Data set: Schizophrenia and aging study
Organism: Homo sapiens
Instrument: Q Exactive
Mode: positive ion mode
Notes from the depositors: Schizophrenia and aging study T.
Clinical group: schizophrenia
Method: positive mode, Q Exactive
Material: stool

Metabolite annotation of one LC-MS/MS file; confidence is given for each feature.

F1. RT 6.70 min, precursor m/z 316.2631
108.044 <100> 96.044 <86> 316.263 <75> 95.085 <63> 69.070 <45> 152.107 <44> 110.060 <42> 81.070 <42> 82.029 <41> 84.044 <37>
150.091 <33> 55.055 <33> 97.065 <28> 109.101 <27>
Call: Best ion formula, uncertain: C21H34NO+.
Peak assignments: 316.263 C21H34NO+ precursor; 152.107 C9H14NO+; 150.091 C9H12NO+; 110.060 C6H8NO+; 109.101 C8H13+; 108.044 C6H6NO+; 97.065 C6H9O+; 96.044 C5H6NO+; 95.085 C7H11+; 84.044 C4H6NO+; 82.029 C4H4NO+; 81.070 C6H9+; 69.070 C5H9+; 55.055 C4H7+

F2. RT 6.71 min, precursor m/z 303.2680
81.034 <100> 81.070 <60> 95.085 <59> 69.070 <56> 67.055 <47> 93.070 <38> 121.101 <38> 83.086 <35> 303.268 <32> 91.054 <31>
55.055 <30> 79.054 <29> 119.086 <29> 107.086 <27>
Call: Ion formula C21H35O+; adduct and structure open.
Peak assignments: 303.268 C21H35O+ precursor; 121.101 C9H13+; 119.086 C9H11+; 107.086 C8H11+; 95.085 C7H11+; 93.070 C7H9+; 91.054 C7H7+; 83.086 C6H11+; 81.070 C6H9+; 81.034 C5H5O+; 79.054 C6H7+; 69.070 C5H9+; 67.055 C5H7+; 55.055 C4H7+

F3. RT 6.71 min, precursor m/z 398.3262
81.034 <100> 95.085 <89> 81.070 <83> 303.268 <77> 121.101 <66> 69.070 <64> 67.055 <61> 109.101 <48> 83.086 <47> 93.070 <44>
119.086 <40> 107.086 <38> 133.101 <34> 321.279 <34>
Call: C23H44NO4+; most likely C23H40O4 as [M+NH4]+. No structure assigned.
Ranked candidates for C23H40O4 [M+NH4]+: Persin, CCCCCC=CCC=CCCCCCCCC(=O)CC(O)COC(C)=O 20%; other 80%
Peak assignments: 321.279 C21H37O2+ (C2H7NO2 lost); 303.268 C21H35O+ (C2H9NO3 lost); 133.101 C10H13+; 121.101 C9H13+; 119.086 C9H11+; 109.101 C8H13+; 107.086 C8H11+; 95.085 C7H11+; 93.070 C7H9+; 83.086 C6H11+; 81.070 C6H9+; 81.034 C5H5O+; 69.070 C5H9+; 67.055 C5H7+

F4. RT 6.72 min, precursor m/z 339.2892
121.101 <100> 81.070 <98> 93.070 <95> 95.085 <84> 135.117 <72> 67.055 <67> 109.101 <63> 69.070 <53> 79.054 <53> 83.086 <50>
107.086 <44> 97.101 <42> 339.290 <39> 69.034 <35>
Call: Ion formula C21H39O3+; adduct and structure open.
Peak assignments: 339.290 C21H39O3+ precursor; 135.117 C10H15+; 121.101 C9H13+; 109.101 C8H13+; 107.086 C8H11+; 97.101 C7H13+; 95.085 C7H11+; 93.070 C7H9+; 83.086 C6H11+; 81.070 C6H9+; 79.054 C6H7+; 69.070 C5H9+; 69.034 C4H5O+; 67.055 C5H7+

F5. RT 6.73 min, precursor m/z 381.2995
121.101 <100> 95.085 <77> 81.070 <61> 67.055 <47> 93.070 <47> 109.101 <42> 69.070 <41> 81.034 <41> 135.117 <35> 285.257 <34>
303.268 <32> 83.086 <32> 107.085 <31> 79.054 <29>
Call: Ion formula C23H41O4+; adduct and structure open.
Peak assignments: 303.268 C21H35O+ (C2H6O3 lost); 285.257 C21H33+ (C2H8O4 lost); 135.117 C10H15+; 121.101 C9H13+; 109.101 C8H13+; 107.085 C8H11+; 95.085 C7H11+; 93.070 C7H9+; 83.086 C6H11+; 81.070 C6H9+; 81.034 C5H5O+; 79.054 C6H7+; 69.070 C5H9+; 67.055 C5H7+

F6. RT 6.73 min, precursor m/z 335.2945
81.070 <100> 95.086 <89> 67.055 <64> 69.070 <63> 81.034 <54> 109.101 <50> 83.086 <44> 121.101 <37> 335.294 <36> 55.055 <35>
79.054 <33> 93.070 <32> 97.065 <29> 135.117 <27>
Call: Ion formula C22H39O2+; adduct and structure open.
Peak assignments: 335.294 C22H39O2+ precursor; 135.117 C10H15+; 121.101 C9H13+; 109.101 C8H13+; 97.065 C6H9O+; 95.086 C7H11+; 93.070 C7H9+; 83.086 C6H11+; 81.070 C6H9+; 81.034 C5H5O+; 79.054 C6H7+; 69.070 C5H9+; 67.055 C5H7+; 55.055 C4H7+

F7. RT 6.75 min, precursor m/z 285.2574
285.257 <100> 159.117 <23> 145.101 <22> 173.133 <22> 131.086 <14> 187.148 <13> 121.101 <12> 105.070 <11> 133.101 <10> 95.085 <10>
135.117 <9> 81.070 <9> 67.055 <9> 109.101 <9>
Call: Ion formula C21H33+; adduct and structure open.
Peak assignments: 285.257 C21H33+ precursor; 187.148 C14H19+ (C7H14 lost); 173.133 C13H17+; 159.117 C12H15+; 145.101 C11H13+; 135.117 C10H15+; 133.101 C10H13+; 131.086 C10H11+; 121.101 C9H13+; 109.101 C8H13+; 105.070 C8H9+; 95.085 C7H11+; 81.070 C6H9+; 67.055 C5H7+

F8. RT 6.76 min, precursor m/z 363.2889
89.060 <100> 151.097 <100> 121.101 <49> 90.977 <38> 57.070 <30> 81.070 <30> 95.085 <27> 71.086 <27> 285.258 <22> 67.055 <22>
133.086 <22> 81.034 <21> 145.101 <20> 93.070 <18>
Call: Ion formula C23H39O3+; adduct and structure open. This ion alone may not settle the call.
Peak assignments: 285.258 C21H33+ (C2H6O3 lost); 145.101 C11H13+; 121.101 C9H13+; 95.085 C7H11+; 93.070 C7H9+; 81.070 C6H9+; 81.034 C5H5O+; 71.086 C5H11+; 67.055 C5H7+; 57.070 C4H9+

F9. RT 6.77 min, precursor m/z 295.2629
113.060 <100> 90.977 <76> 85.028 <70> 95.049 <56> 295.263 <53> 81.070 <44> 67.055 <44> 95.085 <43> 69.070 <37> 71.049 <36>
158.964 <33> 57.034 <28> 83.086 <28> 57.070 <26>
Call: Ion formula C19H35O2+; adduct and structure open.
Peak assignments: 295.263 C19H35O2+ precursor; 113.060 C6H9O2+; 95.085 C7H11+; 95.049 C6H7O+; 85.028 C4H5O2+; 83.086 C6H11+; 81.070 C6H9+; 71.049 C4H7O+; 69.070 C5H9+; 67.055 C5H7+; 57.070 C4H9+; 57.034 C3H5O+

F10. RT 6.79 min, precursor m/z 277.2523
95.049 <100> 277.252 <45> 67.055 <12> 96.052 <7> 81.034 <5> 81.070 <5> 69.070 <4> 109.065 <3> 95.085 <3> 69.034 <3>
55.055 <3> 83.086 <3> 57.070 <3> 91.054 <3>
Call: Ion formula C19H33O+; adduct and structure open.
Ranked candidates: 1-(furan-2-yl)pentadecan-1-ol, CCCCCCCCCCCCCCC(O)c1ccco1 as [M+H-H2O]+ 8%; 2-[(E)-pentadec-1-enyl]furan, CCCCCCCCCCCCCC=Cc1ccco1 as [M+H]+ 6%; other 86%
Peak assignments: 277.252 C19H33O+ precursor; 95.049 C6H7O+; 81.070 C6H9+; 81.034 C5H5O+; 67.055 C5H7+

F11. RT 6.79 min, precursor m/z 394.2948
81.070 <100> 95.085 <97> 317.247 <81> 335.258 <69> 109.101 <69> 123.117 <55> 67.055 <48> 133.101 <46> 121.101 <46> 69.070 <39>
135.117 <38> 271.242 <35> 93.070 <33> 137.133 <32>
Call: C23H40NO4+; most likely C23H36O4 as [M+NH4]+. No structure assigned.
Peak assignments: 335.258 C21H35O3+ (C2H5NO lost); 317.247 C21H33O2+ (C2H7NO2 lost); 271.242 C20H31+; 137.133 C10H17+; 135.117 C10H15+; 133.101 C10H13+; 123.117 C9H15+; 121.101 C9H13+; 109.101 C8H13+; 95.085 C7H11+; 93.070 C7H9+; 81.070 C6H9+; 69.070 C5H9+; 67.055 C5H7+

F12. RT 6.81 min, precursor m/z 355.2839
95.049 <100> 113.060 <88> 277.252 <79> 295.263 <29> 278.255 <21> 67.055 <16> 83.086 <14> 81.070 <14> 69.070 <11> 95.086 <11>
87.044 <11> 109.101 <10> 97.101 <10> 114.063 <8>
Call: C21H39O4+; most likely C21H38O4 as [M+H]+. No structure assigned.
Ranked candidates for C21H38O4 [M+H]+: Persenone B, CCCCCCCCCCCCCC=CC(=O)CC(O)COC(C)=O 38%; [(2R,3R,4R)-2-methyl-5-oxo-4-tetradecyloxolan-3-yl] acetate, CCCCCCCCCCCCCCC1C(=O)OC(C)C1OC(C)=O 4%; 7-(2-hydroxytetradecyl)-2,6-dioxabicyclo[3.3.1]nonan-3-one, CCCCCCCCCCCCC(O)CC1CC2CC(CC(=O)O2)O1 3%; other 55%
Peak assignments: 295.263 C19H35O2+ (C2H4O2 lost); 277.252 C19H33O+ (C2H6O3 lost); 113.060 C6H9O2+; 109.101 C8H13+; 97.101 C7H13+; 95.086 C7H11+; 95.049 C6H7O+; 87.044 C4H7O2+; 83.086 C6H11+; 81.070 C6H9+; 69.070 C5H9+; 67.055 C5H7+

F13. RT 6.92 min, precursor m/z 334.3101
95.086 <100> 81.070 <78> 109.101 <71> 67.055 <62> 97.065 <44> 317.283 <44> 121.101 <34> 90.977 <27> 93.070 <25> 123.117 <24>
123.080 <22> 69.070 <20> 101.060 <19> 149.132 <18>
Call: Ion formula C22H40NO+; adduct and structure open.
Peak assignments: 317.283 C22H37O+ (NH3 lost); 149.132 C11H17+; 123.117 C9H15+; 123.080 C8H11O+; 121.101 C9H13+; 109.101 C8H13+; 97.065 C6H9O+; 95.086 C7H11+; 93.070 C7H9+; 81.070 C6H9+; 69.070 C5H9+; 67.055 C5H7+

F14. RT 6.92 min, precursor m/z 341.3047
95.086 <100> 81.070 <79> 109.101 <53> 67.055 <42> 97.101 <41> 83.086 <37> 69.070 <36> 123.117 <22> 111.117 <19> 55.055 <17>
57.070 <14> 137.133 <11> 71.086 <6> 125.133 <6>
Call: Ion formula C21H41O3+; adduct and structure open.
Peak assignments: 137.133 C10H17+; 125.133 C9H17+; 123.117 C9H15+; 111.117 C8H15+; 109.101 C8H13+; 97.101 C7H13+; 95.086 C7H11+; 83.086 C6H11+; 81.070 C6H9+; 71.086 C5H11+; 69.070 C5H9+; 67.055 C5H7+; 57.070 C4H9+; 55.055 C4H7+

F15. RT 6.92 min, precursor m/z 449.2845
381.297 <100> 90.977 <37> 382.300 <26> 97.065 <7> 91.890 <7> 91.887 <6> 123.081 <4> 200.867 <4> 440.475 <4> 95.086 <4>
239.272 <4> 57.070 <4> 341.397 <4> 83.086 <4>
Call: Not annotated.

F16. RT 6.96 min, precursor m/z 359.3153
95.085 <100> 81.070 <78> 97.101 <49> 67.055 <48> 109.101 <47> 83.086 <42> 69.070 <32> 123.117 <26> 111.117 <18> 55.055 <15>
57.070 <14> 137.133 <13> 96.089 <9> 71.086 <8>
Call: C21H43O4+; most likely C21H42O4 as [M+H]+. No structure assigned. Class: Fatty Acyls.
Peak assignments: 137.133 C10H17+; 123.117 C9H15+; 111.117 C8H15+; 109.101 C8H13+; 97.101 C7H13+; 95.085 C7H11+; 83.086 C6H11+; 81.070 C6H9+; 71.086 C5H11+; 69.070 C5H9+; 67.055 C5H7+; 57.070 C4H9+; 55.055 C4H7+

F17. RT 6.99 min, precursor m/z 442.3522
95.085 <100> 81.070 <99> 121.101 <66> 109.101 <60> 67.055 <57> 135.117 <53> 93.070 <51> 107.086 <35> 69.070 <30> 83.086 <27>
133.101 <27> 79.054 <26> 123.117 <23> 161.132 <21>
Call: Ion formula C25H48NO5+; adduct and structure open.
Peak assignments: 161.132 C12H17+; 135.117 C10H15+; 133.101 C10H13+; 123.117 C9H15+; 121.101 C9H13+; 109.101 C8H13+; 107.086 C8H11+; 95.085 C7H11+; 93.070 C7H9+; 83.086 C6H11+; 81.070 C6H9+; 79.054 C6H7+; 69.070 C5H9+; 67.055 C5H7+

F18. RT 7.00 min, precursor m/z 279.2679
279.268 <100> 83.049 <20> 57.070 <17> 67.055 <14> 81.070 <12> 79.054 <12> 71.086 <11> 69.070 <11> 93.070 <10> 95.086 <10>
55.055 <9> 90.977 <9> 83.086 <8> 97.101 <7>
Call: Ion formula C19H35O+; adduct and structure open.
Ranked candidates for C19H34O [M+H]+: nonadec-1-yn-4-one, C#CCC(=O)CCCCCCCCCCCCCCC 7%; C#CC(O)C=CCCCCCCCCCCCCCC (in silico) 5%; other 88%
Peak assignments: 279.268 C19H35O+ precursor; 97.101 C7H13+; 95.086 C7H11+; 93.070 C7H9+; 83.086 C6H11+; 83.049 C5H7O+; 81.070 C6H9+; 79.054 C6H7+; 71.086 C5H11+; 69.070 C5H9+; 67.055 C5H7+; 57.070 C4H9+; 55.055 C4H7+

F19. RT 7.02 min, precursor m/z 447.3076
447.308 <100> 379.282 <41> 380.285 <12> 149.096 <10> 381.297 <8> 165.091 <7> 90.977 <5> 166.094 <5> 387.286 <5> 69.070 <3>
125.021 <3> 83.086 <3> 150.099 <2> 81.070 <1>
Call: C25H44NaO5+; most likely C25H44O5 as [M+Na]+. No structure assigned. This ion alone may not settle the call.
Peak assignments: 447.308 C25H44NaO5+ precursor; 387.286 C23H40NaO3+ (C2H4O2 lost); 381.297 C21H42NaO4+ (C4H2O lost); 379.282 C21H40NaO4+ (C4H4O lost); 165.091 C10H13O2+; 149.096 C10H13O+; 125.021 C4H6NaO3+; 83.086 C6H11+; 69.070 C5H9+

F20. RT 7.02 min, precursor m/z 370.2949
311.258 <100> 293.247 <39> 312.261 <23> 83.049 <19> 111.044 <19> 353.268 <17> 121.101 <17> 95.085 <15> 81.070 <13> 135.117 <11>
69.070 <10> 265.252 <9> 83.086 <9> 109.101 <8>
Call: C21H40NO4+; most likely C21H36O4 as [M+NH4]+. No structure assigned.
Peak assignments: 353.268 C21H37O4+ (NH3 lost); 311.258 C19H35O3+ (C2H5NO lost); 293.247 C19H33O2+ (C2H7NO2 lost); 265.252 C18H33O+; 135.117 C10H15+; 121.101 C9H13+; 111.044 C6H7O2+; 109.101 C8H13+; 95.085 C7H11+; 83.086 C6H11+; 83.049 C5H7O+; 81.070 C6H9+; 69.070 C5H9+

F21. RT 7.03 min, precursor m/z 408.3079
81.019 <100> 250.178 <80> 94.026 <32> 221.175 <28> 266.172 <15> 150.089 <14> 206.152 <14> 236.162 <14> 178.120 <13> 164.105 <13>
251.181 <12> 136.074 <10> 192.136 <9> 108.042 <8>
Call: Unassigned.

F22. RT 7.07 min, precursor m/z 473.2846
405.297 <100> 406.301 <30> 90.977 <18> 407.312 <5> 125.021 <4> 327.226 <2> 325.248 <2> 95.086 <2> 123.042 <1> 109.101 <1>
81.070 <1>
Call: Not annotated.

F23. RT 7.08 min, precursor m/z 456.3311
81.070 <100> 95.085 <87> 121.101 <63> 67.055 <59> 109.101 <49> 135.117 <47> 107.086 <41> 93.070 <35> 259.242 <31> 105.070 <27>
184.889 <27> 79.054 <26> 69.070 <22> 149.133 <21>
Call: C25H46NO6+; most likely C25H42O6 as [M+NH4]+. No structure assigned.
Peak assignments: 259.242 C19H31+; 149.133 C11H17+; 135.117 C10H15+; 121.101 C9H13+; 109.101 C8H13+; 107.086 C8H11+; 105.070 C8H9+; 95.085 C7H11+; 93.070 C7H9+; 81.070 C6H9+; 79.054 C6H7+; 69.070 C5H9+; 67.055 C5H7+

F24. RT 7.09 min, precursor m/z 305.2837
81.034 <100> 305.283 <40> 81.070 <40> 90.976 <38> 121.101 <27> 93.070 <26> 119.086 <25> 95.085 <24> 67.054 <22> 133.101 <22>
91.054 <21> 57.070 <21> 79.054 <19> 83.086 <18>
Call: Ion formula C21H37O+; adduct and structure open.
Peak assignments: 305.283 C21H37O+ precursor; 133.101 C10H13+; 121.101 C9H13+; 119.086 C9H11+; 95.085 C7H11+; 93.070 C7H9+; 91.054 C7H7+; 83.086 C6H11+; 81.070 C6H9+; 81.034 C5H5O+; 79.054 C6H7+; 67.054 C5H7+; 57.070 C4H9+

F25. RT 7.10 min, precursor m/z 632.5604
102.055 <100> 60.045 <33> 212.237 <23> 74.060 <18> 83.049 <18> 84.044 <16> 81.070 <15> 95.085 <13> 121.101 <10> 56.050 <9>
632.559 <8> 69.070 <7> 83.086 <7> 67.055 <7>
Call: Best ion formula, uncertain: C40H74NO4+.
Peak assignments: 632.559 C40H74NO4+ precursor; 212.237 C14H30N+; 121.101 C9H13+; 102.055 C4H8NO2+; 95.085 C7H11+; 84.044 C4H6NO+; 83.086 C6H11+; 83.049 C5H7O+; 81.070 C6H9+; 74.060 C3H8NO+; 69.070 C5H9+; 67.055 C5H7+; 60.045 C2H6NO+; 56.050 C3H6N+

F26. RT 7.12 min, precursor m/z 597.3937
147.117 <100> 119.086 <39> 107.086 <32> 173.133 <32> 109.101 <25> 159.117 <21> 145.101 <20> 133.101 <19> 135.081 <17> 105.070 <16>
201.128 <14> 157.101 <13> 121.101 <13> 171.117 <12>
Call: Ion formula C40H53O4+; adduct and structure open. Class: Prenol lipids.
Peak assignments: 201.128 C14H17O+; 173.133 C13H17+; 171.117 C13H15+; 159.117 C12H15+; 157.101 C12H13+; 147.117 C11H15+; 145.101 C11H13+; 135.081 C9H11O+; 133.101 C10H13+; 121.101 C9H13+; 119.086 C9H11+; 109.101 C8H13+; 107.086 C8H11+; 105.070 C8H9+

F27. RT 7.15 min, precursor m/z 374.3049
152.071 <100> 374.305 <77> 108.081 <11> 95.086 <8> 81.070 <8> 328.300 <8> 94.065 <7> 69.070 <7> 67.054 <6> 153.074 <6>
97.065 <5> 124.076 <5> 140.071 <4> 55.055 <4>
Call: Ion formula C24H40NO2+; adduct and structure open.
Peak assignments: 374.305 C24H40NO2+ precursor; 328.300 C23H38N+ (CH2O2 lost); 152.071 C8H10NO2+; 140.071 C7H10NO2+; 124.076 C7H10NO+; 108.081 C7H10N+; 97.065 C6H9O+; 95.086 C7H11+; 94.065 C6H8N+; 81.070 C6H9+; 69.070 C5H9+; 67.054 C5H7+; 55.055 C4H7+

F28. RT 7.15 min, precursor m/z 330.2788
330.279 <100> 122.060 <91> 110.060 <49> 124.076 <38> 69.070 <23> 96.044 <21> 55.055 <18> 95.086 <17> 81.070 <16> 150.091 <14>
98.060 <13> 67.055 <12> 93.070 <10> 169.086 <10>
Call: Best ion formula, uncertain: C22H36NO+.
Peak assignments: 330.279 C22H36NO+ precursor; 150.091 C9H12NO+; 124.076 C7H10NO+; 122.060 C7H8NO+; 110.060 C6H8NO+; 98.060 C5H8NO+; 96.044 C5H6NO+; 95.086 C7H11+; 93.070 C7H9+; 81.070 C6H9+; 69.070 C5H9+; 67.055 C5H7+; 55.055 C4H7+

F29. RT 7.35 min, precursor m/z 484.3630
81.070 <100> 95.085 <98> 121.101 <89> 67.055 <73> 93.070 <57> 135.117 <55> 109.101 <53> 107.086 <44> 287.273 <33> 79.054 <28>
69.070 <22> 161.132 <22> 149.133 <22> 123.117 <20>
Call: Ion formula C27H50NO6+; adduct and structure open.
Peak assignments: 287.273 C21H35+; 161.132 C12H17+; 149.133 C11H17+; 135.117 C10H15+; 123.117 C9H15+; 121.101 C9H13+; 109.101 C8H13+; 107.086 C8H11+; 95.085 C7H11+; 93.070 C7H9+; 81.070 C6H9+; 79.054 C6H7+; 69.070 C5H9+; 67.055 C5H7+

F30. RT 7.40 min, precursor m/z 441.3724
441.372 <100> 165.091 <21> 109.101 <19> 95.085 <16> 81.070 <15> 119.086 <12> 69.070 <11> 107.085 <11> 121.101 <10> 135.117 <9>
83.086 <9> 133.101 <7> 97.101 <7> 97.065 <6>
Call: Ion formula C30H49O2+; adduct and structure open.
Peak assignments: 441.372 C30H49O2+ precursor; 165.091 C10H13O2+; 135.117 C10H15+; 133.101 C10H13+; 121.101 C9H13+; 119.086 C9H11+; 109.101 C8H13+; 107.085 C8H11+; 97.101 C7H13+; 97.065 C6H9O+; 95.085 C7H11+; 83.086 C6H11+; 81.070 C6H9+; 69.070 C5H9+

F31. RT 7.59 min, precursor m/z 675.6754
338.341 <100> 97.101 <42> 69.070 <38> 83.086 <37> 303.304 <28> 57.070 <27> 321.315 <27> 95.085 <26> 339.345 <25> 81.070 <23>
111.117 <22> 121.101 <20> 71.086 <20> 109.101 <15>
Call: Ion formula C44H87N2O2+; adduct and structure open. Class: Fatty Acyls.
Peak assignments: 338.341 C22H44NO+; 321.315 C22H41O+; 303.304 C22H39+; 121.101 C9H13+; 111.117 C8H15+; 109.101 C8H13+; 97.101 C7H13+; 95.085 C7H11+; 83.086 C6H11+; 81.070 C6H9+; 71.086 C5H11+; 69.070 C5H9+; 57.070 C4H9+

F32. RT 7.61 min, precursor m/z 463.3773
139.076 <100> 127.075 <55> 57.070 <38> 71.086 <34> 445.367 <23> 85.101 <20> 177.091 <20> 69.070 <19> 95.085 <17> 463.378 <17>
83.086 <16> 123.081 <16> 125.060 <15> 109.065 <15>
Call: Ion formula C29H51O4+; adduct and structure open.
Peak assignments: 463.378 C29H51O4+ precursor; 445.367 C29H49O3+ (H2O lost); 177.091 C11H13O2+; 139.076 C8H11O2+; 127.075 C7H11O2+; 125.060 C7H9O2+; 123.081 C8H11O+; 109.065 C7H9O+; 95.085 C7H11+; 85.101 C6H13+; 83.086 C6H11+; 71.086 C5H11+; 69.070 C5H9+; 57.070 C4H9+

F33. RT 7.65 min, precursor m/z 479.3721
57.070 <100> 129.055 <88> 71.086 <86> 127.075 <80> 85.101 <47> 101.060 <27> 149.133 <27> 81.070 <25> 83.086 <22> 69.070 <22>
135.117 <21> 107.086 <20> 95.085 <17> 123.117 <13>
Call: Precursor ion composition C29H51O5+; no structure assigned.
Peak assignments: 149.133 C11H17+; 135.117 C10H15+; 129.055 C6H9O3+; 127.075 C7H11O2+; 123.117 C9H15+; 107.086 C8H11+; 101.060 C5H9O2+; 95.085 C7H11+; 85.101 C6H13+; 83.086 C6H11+; 81.070 C6H9+; 71.086 C5H11+; 69.070 C5H9+; 57.070 C4H9+

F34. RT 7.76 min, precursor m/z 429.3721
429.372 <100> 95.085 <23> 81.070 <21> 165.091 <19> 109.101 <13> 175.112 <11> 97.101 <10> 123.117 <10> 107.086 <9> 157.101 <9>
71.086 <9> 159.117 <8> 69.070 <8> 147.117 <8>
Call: C29H49O2+; most likely C29H48O2 as [M+H]+. No structure assigned. Class: Steroids and steroid derivatives.
Ranked candidates for C29H48O2 [M+H]+: CCC(CCC(C)C1CCC2C3C(=O)C=C4CC(O)CCC4(C)C3CCC12C)C(C)C 46%; Stigmastane-3,6-dione, CCC(CCC(C)C1CCC2C3CC(=O)C4CC(=O)CCC4(C)C3CCC12C)C(C)C 8%; CCC(CCC(C)C1CCC2C3C(C=O)=C4CC(O)CCC4(C)C3CCC12C)C(C)C 4%; CCC(CCC(C)C1CCC2C3C(=O)C(=O)C4CCCCC4(C)C3CCC12C)C(C)C 3%; other 39%
Peak assignments: 429.372 C29H49O2+ precursor; 175.112 C12H15O+; 165.091 C10H13O2+; 159.117 C12H15+; 157.101 C12H13+; 147.117 C11H15+; 123.117 C9H15+; 109.101 C8H13+; 107.086 C8H11+; 97.101 C7H13+; 95.085 C7H11+; 81.070 C6H9+; 71.086 C5H11+; 69.070 C5H9+

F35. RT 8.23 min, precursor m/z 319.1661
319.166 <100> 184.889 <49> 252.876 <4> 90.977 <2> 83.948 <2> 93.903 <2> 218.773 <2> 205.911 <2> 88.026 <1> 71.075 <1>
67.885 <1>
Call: Unknown.

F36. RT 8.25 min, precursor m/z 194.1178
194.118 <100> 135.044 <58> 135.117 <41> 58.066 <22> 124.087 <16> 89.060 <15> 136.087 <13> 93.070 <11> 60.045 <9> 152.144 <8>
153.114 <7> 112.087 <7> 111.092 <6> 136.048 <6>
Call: Ion formula C11H16NO2+; adduct and structure open.
Ranked candidates for C11H16NO2 [M]+: (4-carboxyphenyl)methyl-trimethylazanium, C[N+](C)(C)Cc1ccc(C(=O)O)cc1 38%; other 62%
Peak assignments: 194.118 C11H16NO2+ precursor; 135.117 C10H15+ (CHNO2 lost); 135.044 C8H7O2+ (C3H9N lost); 93.070 C7H9+; 60.045 C2H6NO+; 58.066 C3H8N+
